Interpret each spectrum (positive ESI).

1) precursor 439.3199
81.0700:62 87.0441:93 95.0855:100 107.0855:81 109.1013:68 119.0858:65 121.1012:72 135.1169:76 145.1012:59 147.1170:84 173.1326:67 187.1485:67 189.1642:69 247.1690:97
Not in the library, but it fragments like a known compound (CC(=CCCC(C)C1CCC2(C)C3=CCC4C(C)(C)C(=O)CCC4(C)C3CCC12C)C(=O)O) offset by -16.0313 = -CH4. Formula C29H42O3, [M+H]+. The formula is firmer than the structure. Retention time: 4.8 min.
Fragment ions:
81.0700 C6H9+
95.0855 C7H11+
107.0855 C8H11+
109.1013 C8H13+
119.0858 C9H11+
121.1012 C9H13+
135.1169 C10H15+
145.1012 C11H13+
147.1170 C11H15+
173.1326 C13H17+
187.1485 C14H19+
189.1642 C14H21+
247.1690 C16H23O2+

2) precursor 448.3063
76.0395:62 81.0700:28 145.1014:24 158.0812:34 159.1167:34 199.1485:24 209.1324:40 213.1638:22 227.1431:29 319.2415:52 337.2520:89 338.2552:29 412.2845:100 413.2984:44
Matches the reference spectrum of glycocholic acid. Formula C26H43NO6, ion [M+H-H2O]+, structure CC(CCC(O)=NCC(=O)O)C1CCC2C3C(O)CC4CC(O)CCC4(C)C3CC(O)C12C. Retention time: 3.5 min.
Fragment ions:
76.0395 C2H6NO2+
81.0700 C6H9+
145.1014 C11H13+
158.0812 C7H12NO3+
159.1167 C12H15+
199.1485 C15H19+
209.1324 C16H17+
213.1638 C16H21+
227.1431 C16H19O+
319.2415 C24H31+
337.2520 C24H33O+
412.2845 C26H38NO3+

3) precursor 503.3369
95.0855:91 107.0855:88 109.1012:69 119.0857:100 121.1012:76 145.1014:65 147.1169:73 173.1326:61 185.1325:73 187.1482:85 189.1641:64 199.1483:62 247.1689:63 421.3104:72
Ion C30H47O6+, likely [M+H]+ of C30H46O6; structure open. Retention time: 4.7 min.
Fragment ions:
95.0855 C7H11+
107.0855 C8H11+
109.1012 C8H13+
119.0857 C9H11+
121.1012 C9H13+
145.1014 C11H13+
147.1169 C11H15+
173.1326 C13H17+
185.1325 C14H17+
187.1482 C14H19+
189.1641 C14H21+
199.1483 C15H19+
247.1689 C16H23O2+
421.3104 C29H41O2+

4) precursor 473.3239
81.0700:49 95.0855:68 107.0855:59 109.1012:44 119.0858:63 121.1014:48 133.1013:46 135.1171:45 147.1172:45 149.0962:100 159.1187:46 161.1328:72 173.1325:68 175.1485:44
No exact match. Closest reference: ilexgeninA, CC1CCC2(C(=O)O)CCC3(C)C(=CCC4C5(C)CCC(O)C(C)(C(=O)O)C5CCC43C)C2C1(C)O ([M+H]+ 503.3367), shifted by -30.0106 (-CH2O). So [M+H]+ of C29H44O5. The scaffold is a hypothesis. Retention time: 4.4 min.
Fragment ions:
81.0700 C6H9+
95.0855 C7H11+
107.0855 C8H11+
109.1012 C8H13+
119.0858 C9H11+
121.1014 C9H13+
133.1013 C10H13+
135.1171 C10H15+
147.1172 C11H15+
161.1328 C12H17+
173.1325 C13H17+
175.1485 C13H19+

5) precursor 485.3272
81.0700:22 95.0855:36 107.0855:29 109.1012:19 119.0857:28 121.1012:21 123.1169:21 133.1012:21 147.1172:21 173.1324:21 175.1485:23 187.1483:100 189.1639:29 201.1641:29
Level 3: related to the [M+H]+ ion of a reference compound, C=C(C)C1CCC2(C(=O)O)CCC3(C)C(CCC4C5(C)CCC(=O)C(C)(C)C5C(O)CC43C)C12, with +O -H2 (+13.9793 Da). Formula C30H44O5, [M+H]+. Most simply CH2 oxidized to a carbonyl, position undetermined. The scaffold is a hypothesis. Retention time: 4.8 min.
Fragment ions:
81.0700 C6H9+
95.0855 C7H11+
107.0855 C8H11+
109.1012 C8H13+
119.0857 C9H11+
121.1012 C9H13+
123.1169 C9H15+
133.1012 C10H13+
147.1172 C11H15+
173.1324 C13H17+
175.1485 C13H19+
187.1483 C14H19+
189.1639 C14H21+
201.1641 C15H21+

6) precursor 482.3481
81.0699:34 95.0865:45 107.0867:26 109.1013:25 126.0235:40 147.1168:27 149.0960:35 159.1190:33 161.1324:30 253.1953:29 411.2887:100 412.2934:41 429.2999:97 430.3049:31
Ion formula C27H48NO6+; adduct and structure open. Class: Steroids and steroid derivatives. Retention time: 4.7 min.
Fragment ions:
81.0699 C6H9+
95.0865 C7H11+
107.0867 C8H11+
109.1013 C8H13+
147.1168 C11H15+
149.0960 C10H13O+
161.1324 C12H17+
253.1953 C19H25+
411.2887 C27H39O3+
429.2999 C27H41O4+

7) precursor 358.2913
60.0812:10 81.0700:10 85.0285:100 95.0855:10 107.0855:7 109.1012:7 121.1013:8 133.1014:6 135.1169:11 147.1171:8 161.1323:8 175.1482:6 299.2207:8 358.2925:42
Ion formula C20H40NO4+; adduct and structure open. Retention time: 4.8 min.
Fragment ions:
60.0812 C3H10N+
81.0700 C6H9+
85.0285 C4H5O2+
95.0855 C7H11+
107.0855 C8H11+
109.1012 C8H13+
121.1013 C9H13+
133.1014 C10H13+
135.1169 C10H15+
147.1171 C11H15+
161.1323 C12H17+
175.1482 C13H19+
299.2207 C17H31O4+
358.2925 precursor

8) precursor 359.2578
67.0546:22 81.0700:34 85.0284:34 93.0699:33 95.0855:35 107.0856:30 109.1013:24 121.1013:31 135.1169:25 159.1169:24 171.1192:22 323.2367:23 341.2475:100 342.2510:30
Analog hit: Deoxycholic acid | CC(CCC(=O)O)C1CCC2C3CCC4CC(O)CCC4(C)C3CC(O)C12C | [M+H-H2O]+ | delta -16.0313 | -CH4. That gives C23H35O3+. The formula is firmer than the structure. Retention time: 4.0 min.
Fragment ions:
67.0546 C5H7+
81.0700 C6H9+
93.0699 C7H9+
95.0855 C7H11+
107.0856 C8H11+
109.1013 C8H13+
121.1013 C9H13+
135.1169 C10H15+
159.1169 C12H15+
323.2367 C23H31O+
341.2475 C23H33O2+

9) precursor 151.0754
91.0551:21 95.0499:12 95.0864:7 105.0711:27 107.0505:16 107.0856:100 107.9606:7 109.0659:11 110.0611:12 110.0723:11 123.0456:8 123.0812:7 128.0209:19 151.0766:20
Ion C9H11O2+, likely [M+H]+ of C9H10O2; structure open. Retention time: 3.8 min.
Fragment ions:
91.0551 C7H7+
95.0499 C6H7O+
95.0864 C7H11+
105.0711 C8H9+
107.0856 C8H11+
109.0659 C7H9O+
123.0812 C8H11O+
151.0766 precursor
Ranked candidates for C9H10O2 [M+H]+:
3,4-Dimethylbenzoic acid, Cc1ccc(C(=O)O)cc1C 0.06
3,5-dimethylbenzoic acid, Cc1cc(C)cc(C(=O)O)c1 0.04
2,4-dimethylbenzoic acid, Cc1ccc(C(=O)O)c(C)c1 0.03
something else 0.87

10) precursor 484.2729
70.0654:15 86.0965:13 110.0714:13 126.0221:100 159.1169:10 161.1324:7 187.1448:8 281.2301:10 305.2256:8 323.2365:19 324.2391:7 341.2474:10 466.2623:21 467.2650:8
Ion C25H42NO6S+, likely [M+H]+ of C25H41NO6S; structure open. Retention time: 2.9 min.
Fragment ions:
70.0654 C4H8N+
86.0965 C5H12N+
126.0221 C2H8NO3S+
159.1169 C12H15+
161.1324 C12H17+
281.2301 C18H33S+
305.2256 C23H29+
323.2365 C23H31O+
341.2474 C23H33O2+
466.2623 C25H40NO5S+

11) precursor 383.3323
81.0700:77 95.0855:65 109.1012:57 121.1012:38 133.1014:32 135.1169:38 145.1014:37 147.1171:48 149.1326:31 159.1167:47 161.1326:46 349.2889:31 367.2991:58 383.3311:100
[M+H-H2O]+, C27H44O2, CC(C)C(=O)CCC(C)C1CCC2C3CC=C4CC(O)CCC4(C)C3CCC12C, 24-oxocholesterol (LMST01010133) [level 2] No standard was run, so an isomer is possible. Retention time: 4.8 min.
Fragment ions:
81.0700 C6H9+
95.0855 C7H11+
109.1012 C8H13+
121.1012 C9H13+
133.1014 C10H13+
135.1169 C10H15+
145.1014 C11H13+
147.1171 C11H15+
149.1326 C11H17+
159.1167 C12H15+
161.1326 C12H17+
383.3311 precursor

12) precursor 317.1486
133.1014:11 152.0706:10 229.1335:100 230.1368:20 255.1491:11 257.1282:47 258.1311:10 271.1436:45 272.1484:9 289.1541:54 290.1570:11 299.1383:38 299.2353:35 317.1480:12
Ion formula C17H21N2O4+; adduct and structure open. Retention time: 3.8 min.
Fragment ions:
133.1014 C10H13+
152.0706 C8H10NO2+
229.1335 C14H17N2O+
255.1491 C16H19N2O+
257.1282 C15H17N2O2+
271.1436 C16H19N2O2+
289.1541 C16H21N2O3+
299.1383 C17H19N2O3+
317.1480 precursor

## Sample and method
Source: Mus musculus
MS platform: Q-Exactive
Preparation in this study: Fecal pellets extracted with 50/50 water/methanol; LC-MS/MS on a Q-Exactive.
Dose: 4 weeks
Setting: On counter
Treatment: room air control
Latitude and longitude as deposited: 32.84 N, 117.26 W
Cage: 12
Medium: high-fat diet
Genotype: LDLR knockout
Extract: 50/50 water/methanol
Time: collection 9
Material: feces
Project: Mouse Fecal Metabolites
Repository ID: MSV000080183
